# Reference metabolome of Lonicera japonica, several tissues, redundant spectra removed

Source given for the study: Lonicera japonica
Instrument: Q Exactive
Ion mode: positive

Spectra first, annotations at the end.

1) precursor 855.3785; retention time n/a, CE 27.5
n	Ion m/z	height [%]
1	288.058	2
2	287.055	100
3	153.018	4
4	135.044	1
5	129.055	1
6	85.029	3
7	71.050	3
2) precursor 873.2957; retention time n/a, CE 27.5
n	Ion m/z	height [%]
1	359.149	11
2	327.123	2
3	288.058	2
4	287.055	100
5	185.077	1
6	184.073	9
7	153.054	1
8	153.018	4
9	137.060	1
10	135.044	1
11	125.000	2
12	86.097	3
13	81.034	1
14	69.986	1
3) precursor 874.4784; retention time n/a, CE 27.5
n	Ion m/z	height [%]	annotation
1	515.337	46	C31H47O6+
2	307.227	53	C19H31O3+
3	283.154	100	C15H23O5+
4	163.112	19	C11H15O+
5	135.117	22	C10H15+
6	121.101	21	C9H13+
7	107.086	22	C8H11+
8	95.086	21	C7H11+
9	93.070	50	C7H9+
10	91.055	24	C7H7+
11	85.029	19	C4H5O2+
12	81.070	35	C6H9+
13	79.055	38	C6H7+
14	67.055	33	C5H7+
4) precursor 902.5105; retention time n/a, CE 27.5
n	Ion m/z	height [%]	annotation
1	543.368	58	C33H51O6+
2	335.258	65	C21H35O3+
3	283.154	100	C15H23O5+
4	163.112	17	C11H15O+
5	135.117	15	C10H15+
6	121.101	16	C9H13+
7	107.086	20	C8H11+
8	95.086	29	C7H11+
9	93.070	36	C7H9+
10	91.055	18	C7H7+
11	85.029	16	C4H5O2+
12	81.071	36	C6H9+
13	79.055	29	C6H7+
14	67.055	34	C5H7+
5) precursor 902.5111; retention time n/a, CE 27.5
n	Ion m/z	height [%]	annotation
1	543.368	90	C33H51O6+
2	335.258	91	C21H35O3+
3	283.154	100	C15H23O5+
4	261.221	19	C18H29O+
5	135.117	21	C10H15+
6	121.101	21	C9H13+
7	107.086	27	C8H11+
8	95.086	35	C7H11+
9	93.070	49	C7H9+
10	91.055	22	C7H7+
11	85.029	19	C4H5O2+
12	81.071	51	C6H9+
13	79.055	37	C6H7+
14	67.055	43	C5H7+

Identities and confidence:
1 (855.3785): No confident match or formula.
2 (873.2957): Unknown.
3 (874.4784): Likely formula C43H68O17 ([M+NH4]+, ion C43H72NO17+).
4 (902.5105): Likely formula C45H72O17 ([M+NH4]+, ion C45H76NO17+). Confidence 0.94.
5 (902.5111): Likely formula C45H72O17 ([M+NH4]+, ion C45H76NO17+).
